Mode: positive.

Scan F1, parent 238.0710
238.071 321 precursor
220.144 54
220.096 130
192.102 473
192.066 999 C10H10NO3+ loss of CH2O2
164.071 126 C9H10NO2+ loss of C2H2O3
138.055 102 C7H8NO2+
121.065 191 C8H9O+
120.081 64 C8H10N+
109.076 44
101.060 66 C5H9O2+
72.081 43
ID: Composition C11H12NO5+; not identified further. RT 0.6 min.
Candidates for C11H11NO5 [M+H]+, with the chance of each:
- N-(carboxycarbonyl)-phenylalanine, O=C(O)C(=O)NC(Cc1ccccc1)C(=O)O: 0.41
- other: 0.59

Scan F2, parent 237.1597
237.160 999 precursor
219.113 52
201.102 68
192.066 39
175.123 68 C11H15N2+ loss of C2H6O2
158.097 31 C11H12N+ loss of C2H9NO2
148.112 74 C10H14N+ loss of C3H7NO2
137.107 747 C8H13N2+
133.077 60 C8H9N2+
120.081 108 C8H10N+
101.060 513 C5H9O2+
87.045 39 C4H7O2+
84.081 40 C5H10N+
83.050 137 C5H7O+
59.050 49 C3H7O+
55.055 279 C4H7+
ID: Composition C13H21N2O2+; not identified further. RT 0.7 min.

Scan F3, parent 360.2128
309.308 46
309.275 75
273.098 53
261.145 169 C11H21N2O5+ loss of C5H9NO
247.127 56
213.160 399 C11H21N2O2+
185.165 991 C10H21N2O+
185.071 41 C11H9N2O+
148.061 226 C5H10NO4+
130.087 60 C6H12NO2+
130.050 70 C5H8NO3+
129.103 120 C6H13N2O+
116.071 56 C5H10NO2+
99.977 43
86.097 999 C5H12N+
84.081 231 C5H10N+
84.045 44 C4H6NO+
72.081 799 C4H10N+
70.066 60 C4H8N+
55.055 44 C4H7+
ID: C16H30N3O6+; most likely C16H29N3O6 as [M+H]+. No structure assigned. RT 0.7 min.
Candidates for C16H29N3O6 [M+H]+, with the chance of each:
- Ile-Val-Glu, CCC(C)C(N)C(=O)NC(C(=O)NC(CCC(=O)O)C(=O)O)C(C)C: 0.48
- Leu-Val-Glu, CC(C)CC(N)C(=O)NC(C(=O)NC(CCC(=O)O)C(=O)O)C(C)C: 0.06
- Val-Ile-Glu, CCC(C)C(NC(=O)C(N)C(C)C)C(=O)NC(CCC(=O)O)C(=O)O: 0.04
- other: 0.42

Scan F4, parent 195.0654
195.065 174 precursor
167.082 56
167.070 80 C9H11O3+ loss of CO
153.055 999 C8H9O3+ loss of C2H2O
149.107 82
149.071 71
149.060 275 C9H9O2+ loss of CH2O2
136.048 110
135.044 148 C8H7O2+ loss of C2H4O2
133.029 53 C8H5O2+ loss of C2H6O2
125.060 93 C7H9O2+ loss of C3H2O2
123.045 61 C7H7O2+ loss of C3H4O2
121.065 186 C8H9O+ loss of C2H2O3
109.065 211 C7H9O+ loss of C3H2O3
107.050 407 C7H7O+ loss of C3H4O3
95.050 102 C6H7O+
95.013 164 C5H3O2+
93.070 54 C7H9+
81.071 255 C6H9+
81.034 263 C5H5O+
79.055 358 C6H7+
67.055 59 C5H7+
ID: Composition C10H11O4+; not identified further. RT 0.7 min.

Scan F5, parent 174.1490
174.149 999 precursor
156.138 39 C9H18NO+ loss of H2O
156.102 77
128.071 27
118.087 33 C5H12NO2+ loss of C4H8
101.060 537 C5H9O2+ loss of C4H11N
100.076 265 C5H10NO+ loss of C4H10O
84.081 27 C5H10N+ loss of C4H10O2
83.050 96 C5H7O+ loss of C4H13NO
74.097 150 C4H12N+
57.071 78 C4H9+
56.050 25 C3H6N+
55.055 114 C4H7+
ID: C9H20NO2+; most likely C9H19NO2 as [M+H]+. No structure assigned. RT 0.5 min.

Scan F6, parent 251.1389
251.138 999 precursor
233.129 44 C13H17N2O2+ loss of H2O
211.164 23
205.133 33 C12H17N2O+ loss of CH2O2
205.048 30
191.032 26
101.060 23 C5H9O2+
97.065 31 C6H9O+
90.055 22 C3H8NO2+
88.040 32 C3H6NO2+
86.097 33 C5H12N+
84.081 28 C5H10N+
80.050 480 C5H6N+
76.040 55 C2H6NO2+
74.024 29 C2H4NO2+
72.081 33 C4H10N+
70.066 27 C4H8N+
69.071 45 C5H9+
57.958 20
55.055 29 C4H7+
ID: Composition C13H19N2O3+; not identified further. RT 0.7 min.

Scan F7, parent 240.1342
240.134 666 precursor
222.124 412 C11H16N3O2+ loss of H2O
222.076 79
194.153 41
194.081 268 C10H12NO3+ loss of CH6N2
166.087 78 C9H12NO2+ loss of C2H6N2O
152.070 43 C8H10NO2+ loss of C3H8N2O
141.065 184 C6H9N2O2+ loss of C5H9NO
140.082 76 C6H10N3O+
140.071 98 C7H10NO2+
125.071 46 C6H9N2O+
123.056 41 C6H7N2O+
101.060 85 C5H9O2+
100.076 53 C5H10NO+
83.050 53 C5H7O+
82.066 999 C5H8N+
70.066 44 C4H8N+
55.055 204 C4H7+
ID: Ion formula probably C11H18N3O3+. RT 0.8 min.

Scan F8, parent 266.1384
266.139 999 precursor
220.094 21
166.086 467 C9H12NO2+
148.075 23 C9H10NO+
129.102 24
107.061 19
101.060 158 C5H9O2+
87.045 23 C4H7O2+
86.097 30 C5H12N+
84.081 50 C5H10N+
83.050 48 C5H7O+
70.066 24 C4H8N+
55.055 96 C4H7+
ID: Composition C14H20NO4+; not identified further. RT 0.5 min.

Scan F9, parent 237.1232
237.124 999 precursor
219.114 75 C12H15N2O2+ loss of H2O
201.102 123 C12H13N2O+ loss of 2 H2O
192.102 42 C11H14NO2+ loss of CH3NO
192.066 54 C10H10NO3+ loss of C2H7N
191.083 48
175.123 192 C11H15N2+ loss of CH2O3
158.097 48 C11H12N+ loss of CH5NO3
156.081 42 C11H10N+ loss of CH7NO3
148.112 250 C10H14N+ loss of C2H3NO3
137.107 437 C8H13N2+
133.076 80 C8H9N2+
129.102 41 C6H13N2O+
120.081 462 C8H10N+
101.060 283 C5H9O2+
87.045 81 C4H7O2+
84.081 137 C5H10N+
83.050 80 C5H7O+
72.081 92 C4H10N+
70.066 42 C4H8N+
59.050 39 C3H7O+
55.055 185 C4H7+
ID: Composition C12H17N2O3+; not identified further. RT 0.7 min.

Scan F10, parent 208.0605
208.061 74 precursor
162.055 999 C9H8NO2+ loss of CH2O2
108.081 199 C7H10N+ loss of C3O4
101.060 74
55.055 44 C4H7+
ID: C10H10NO4+; most likely C10H9NO4 as [M+H]+. No structure assigned. RT 0.6 min.

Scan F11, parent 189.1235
189.125 105 precursor
172.097 54 C8H14NO3+ loss of NH3
143.117 82 C7H15N2O+ loss of CH2O2
143.090 46
130.086 42 C6H12NO2+ loss of C2H5NO
129.102 64 C6H13N2O+ loss of C2H4O2
126.091 98 C7H12NO+ loss of CH5NO2
118.087 236 C5H12NO2+ loss of C3H5NO
86.097 999 C5H12N+
86.061 132 C4H8NO+
84.081 184 C5H10N+
72.081 596 C4H10N+
70.066 53 C4H8N+
ID: C8H17N2O3+; most likely C8H16N2O3 as [M+H]+. No structure assigned. RT 0.4 min.
Candidates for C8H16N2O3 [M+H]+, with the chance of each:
- N-alpha-acetyllysine, CC(=O)NC(CCCCN)C(=O)O: 0.06
- 2-(5-aminopentanoylamino)propanoic acid, CC(NC(=O)CCCCN)C(=O)O: 0.06
- Ala-Val, CC(N)C(=O)NC(C(=O)O)C(C)C: 0.05
- 2-(3-aminopropanoylamino)-3-methylbutanoic acid, CC(C)C(NC(=O)CCN)C(=O)O: 0.03
- other: 0.80

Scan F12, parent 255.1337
255.136 999 precursor
238.119 40
237.124 113 C12H17N2O3+ loss of H2O
209.129 37 C11H17N2O2+ loss of CH2O2
209.094 38
196.097 39 C10H14NO3+ loss of C2H5NO
195.113 49 C10H15N2O2+ loss of C2H4O2
156.077 36
155.081 201 C7H11N2O2+
137.071 71 C7H9N2O+
130.086 40 C6H12NO2+
126.091 73 C7H12NO+
112.113 67 C7H14N+
110.072 83
109.076 67 C6H9N2+
101.060 59 C5H9O2+
86.097 48 C5H12N+
84.081 169 C5H10N+
84.045 39 C4H6NO+
72.082 34 C4H10N+
70.066 122 C4H8N+
55.055 54 C4H7+
ID: Ion formula probably C12H19N2O4+. RT 0.5 min.

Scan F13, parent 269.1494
269.149 999 precursor
211.108 76 C10H15N2O3+ loss of C3H6O
207.112 10 C11H15N2O2+ loss of C2H6O2
198.123 14
197.092 13 C9H13N2O3+ loss of C4H8O
169.097 253 C8H13N2O2+
156.077 20
152.071 11 C8H10NO2+
151.087 13 C8H11N2O+
136.075 15 C8H10NO+
110.072 27
101.060 104 C5H9O2+
86.097 12 C5H12N+
84.081 23 C5H10N+
83.050 29 C5H7O+
82.066 14 C5H8N+
70.066 17 C4H8N+
69.045 151 C3H5N2+
55.055 50 C4H7+
ID: Ion formula probably C13H21N2O4+. RT 0.5 min.

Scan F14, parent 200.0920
200.091 262 precursor
182.081 157 C9H12NO3+ loss of H2O
154.086 999 C8H12NO2+ loss of CH2O2
136.076 45 C8H10NO+ loss of CH2O2 + H2O
126.092 148 C7H12NO+ loss of C2H2O3
121.065 52 C8H9O+ loss of CH5NO3
86.097 88 C5H12N+
84.081 46 C5H10N+
84.045 43 C4H6NO+
ID: Ion formula probably C9H14NO4+. RT 0.6 min.

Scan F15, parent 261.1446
261.146 131 precursor
243.134 52 C11H19N2O4+ loss of H2O
215.140 124 C10H19N2O3+ loss of CH2O2
202.108 141 C9H16NO4+ loss of C2H5NO
148.060 202 C5H10NO4+
147.113 51 C6H15N2O2+
144.138 55 C8H18NO+
130.086 127 C6H12NO2+
129.102 72 C6H13N2O+
116.071 40 C5H10NO2+
114.128 45 C7H16N+
102.055 42 C4H8NO2+
86.097 999 C5H12N+
84.081 319 C5H10N+
84.045 54 C4H6NO+
72.081 46 C4H10N+
70.066 95 C4H8N+
ID: C11H21N2O5+; most likely C11H20N2O5 as [M+H]+. No structure assigned. Likely class: Carboxylic acids and derivatives. RT 0.4 min.
Candidates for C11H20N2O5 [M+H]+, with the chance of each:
- Leu-Glu, CC(C)CC(N)C(=O)NC(CCC(=O)O)C(=O)O: 0.11
- Isoleucylglutamate, CCC(C)C(N)C(=O)NC(CCC(=O)O)C(=O)O: 0.05
- other: 0.84

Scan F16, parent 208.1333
208.133 999 precursor
108.081 692 C7H10N+
101.060 239 C5H9O2+
83.050 78 C5H7O+
55.055 130 C4H7+
ID: Composition C12H18NO2+; not identified further. RT 0.6 min.

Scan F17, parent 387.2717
387.271 999 precursor
370.243 83
274.187 147 C11H24N5O3+
257.161 70 C11H21N4O3+
225.170 100 C11H21N4O+
215.140 263 C10H19N2O3+
211.157 248
187.108 88 C8H15N2O3+
175.119 93 C6H15N4O2+
169.135 83 C9H17N2O+
157.109 106 C6H13N4O+
129.103 74 C6H13N2O+
116.072 93 C5H10NO2+
115.088 66 C5H11N2O+
112.087 158 C5H10N3+
110.072 66 C5H8N3+
86.097 204 C5H12N+
84.082 187 C5H10N+
72.082 119 C4H10N+
71.050 64 C4H7O+
70.066 784 C4H8N+
60.056 99
ID: C17H35N6O4+; most likely C17H34N6O4 as [M+H]+. No structure assigned. Likely class: Polypeptides. RT 0.6 min.

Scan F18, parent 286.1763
286.176 459 precursor
240.134 111
215.139 785 C10H19N2O3+ loss of C3H5NO
201.087 198 C8H13N2O4+ loss of C5H11N
197.092 95 C9H13N2O3+ loss of C4H11NO
173.092 138 C7H13N2O3+
169.097 260 C8H13N2O2+
143.118 107 C7H15N2O+
141.102 213 C7H13N2O+
130.050 162 C5H8NO3+
129.103 107 C6H13N2O+
127.087 99 C6H11N2O+
116.071 186 C5H10NO2+
112.087 92 C5H10N3+
112.076 100 C6H10NO+
100.076 85 C5H10NO+
86.097 899 C5H12N+
84.081 305 C5H10N+
84.045 104 C4H6NO+
72.081 192 C4H10N+
70.066 999 C4H8N+
55.055 73 C4H7+
ID: C13H24N3O4+; most likely C13H23N3O4 as [M+H]+. No structure assigned. Likely class: Carboxylic acids and derivatives. RT 0.5 min.
Candidates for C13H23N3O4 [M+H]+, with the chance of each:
- Ala-Val-Pro, CC(N)C(=O)NC(C(=O)N1CCCC1C(=O)O)C(C)C: 0.30
- other: 0.70

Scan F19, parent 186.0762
186.076 141 precursor
158.081 72 C7H12NO3+ loss of CO
140.107 86
140.071 999 C7H10NO2+ loss of CH2O2
138.055 49 C7H8NO2+ loss of CH4O2
128.071 50 C6H10NO2+ loss of C2H2O2
126.066 41
114.067 70
112.076 236 C6H10NO+ loss of C2H2O3
86.097 51 C5H12N+ loss of C3O4
84.081 67 C5H10N+
84.045 40 C4H6NO+
ID: Composition C8H12NO4+; not identified further. RT 0.4 min.
Candidates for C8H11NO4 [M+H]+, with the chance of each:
- 1-(2-oxopropanoyl)pyrrolidine-2-carboxylic acid, CC(=O)C(=O)N1CCCC1C(=O)O: 0.22
- other: 0.78

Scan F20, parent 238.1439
238.144 999 precursor
220.095 45
195.112 22
192.102 50 C11H14NO2+ loss of C2H6O
192.087 27
192.064 38
166.086 33 C9H12NO2+ loss of C4H8O
152.070 64 C8H10NO2+ loss of C5H10O
146.060 17
138.091 304 C8H12NO+
138.055 39 C7H8NO2+
129.103 19
120.081 87 C8H10N+
108.081 17 C7H10N+
101.060 127 C5H9O2+
87.045 52 C4H7O2+
84.081 38 C5H10N+
83.050 39 C5H7O+
81.034 19 C5H5O+
72.081 28 C4H10N+
70.066 27 C4H8N+
55.055 71 C4H7+
ID: C13H20NO3+; most likely C13H19NO3 as [M+H]+. No structure assigned. RT 0.5 min.

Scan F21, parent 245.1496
245.150 999 precursor
227.139 33 C11H19N2O3+ loss of H2O
199.127 17
199.108 18 C9H15N2O3+ loss of C2H6O
186.112 18 C9H16NO3+ loss of C2H5NO
171.077 27 C7H11N2O3+ loss of C4H10O
145.097 44 C6H13N2O2+
129.103 19 C6H13N2O+
128.082 20
118.086 144 C5H12NO2+
116.071 125 C5H10NO2+
102.092 103 C5H12NO+
101.060 148 C5H9O2+
100.076 300 C5H10NO+
86.097 35 C5H12N+
84.081 86 C5H10N+
83.050 20 C5H7O+
74.072 17
70.066 63 C4H8N+
58.066 100 C3H8N+
56.050 21 C3H6N+
55.055 28 C4H7+
ID: Composition C11H21N2O4+; not identified further. RT 0.5 min.

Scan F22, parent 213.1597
213.160 92 precursor
195.065 90
185.164 144 C10H21N2O+ loss of CO
185.103 546
170.080 176
167.082 110
167.070 64
153.055 82
149.060 69
121.065 60 C8H9O+ loss of C3H12N2O
95.050 46 C6H7O+
88.076 47 C4H10NO+
86.097 999 C5H12N+
84.081 105 C5H10N+
72.081 569 C4H10N+
70.066 149 C4H8N+
ID: Composition C11H21N2O2+; not identified further. RT 0.7 min.

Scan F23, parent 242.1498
242.150 999 precursor
224.139 298 C11H18N3O2+ loss of H2O
224.103 25
206.094 25
200.064 25
196.145 72 C10H18N3O+ loss of CH2O2
196.110 28
143.081 121 C6H11N2O2+ loss of C5H9NO
142.097 33 C6H12N3O+
142.050 37 C6H8NO3+
129.102 31 C6H13N2O+
125.071 138 C6H9N2O+
101.060 54 C5H9O2+
100.076 81 C5H10NO+
86.097 30 C5H12N+
84.081 32 C5H10N+
83.061 174 C4H7N2+
82.066 504 C5H8N+
72.081 139 C4H10N+
55.055 69 C4H7+
ID: Composition C11H20N3O3+; not identified further. RT 0.5 min.

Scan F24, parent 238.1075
238.107 999 precursor
220.097 49 C12H14NO3+ loss of H2O
220.072 15
192.101 33
192.088 24
192.064 31
166.086 47 C9H12NO2+ loss of C3H4O2
164.070 16 C9H10NO2+ loss of C3H6O2
152.071 87 C8H10NO2+ loss of C4H6O2
148.076 16 C9H10NO+ loss of C3H6O3
138.091 173 C8H12NO+
138.055 68 C7H8NO2+
129.102 21
120.081 46 C8H10N+
108.081 20 C7H10N+
101.060 100 C5H9O2+
87.045 84 C4H7O2+
84.081 34 C5H10N+
83.050 26 C5H7O+
72.081 40 C4H10N+
70.066 31 C4H8N+
55.055 61 C4H7+
ID: C12H16NO4+; most likely C12H15NO4 as [M+H]+. No structure assigned. RT 0.4 min.

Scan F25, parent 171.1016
171.102 270 precursor
153.091 206 C9H13O2+ loss of H2O
127.076 45 C7H11O2+ loss of C2H4O
125.096 90 C8H13O+ loss of CH2O2
111.081 999 C7H11O+ loss of C2H4O2
107.086 60 C8H11+ loss of CH2O2 + H2O
86.097 83
85.065 72 C5H9O+ loss of C4H6O2
83.086 62 C6H11+ loss of C3H4O3
71.050 46 C4H7O+
55.055 44 C4H7+
ID: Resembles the [M+H]+ spectrum of 6-[(2Z)-pent-2-en-1-yl]oxan-2-one (CCC=CCC1CCCC(=O)O1, m/z 169.1223); the precursor differs by +O -CH2. Ion C9H15O3+, neutral C9H14O3. The link is tentative. RT 0.6 min.

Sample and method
Source: Homo sapiens
Acquired on: Q Exactive
Sample: treatment: anti-inflammatory diet; extract: methanol-water (1:1); time: visit T2; clinical group: rheumatoid arthritis; method: C18 reverse phase, ESI positive, Q Exactive; material: feces
Data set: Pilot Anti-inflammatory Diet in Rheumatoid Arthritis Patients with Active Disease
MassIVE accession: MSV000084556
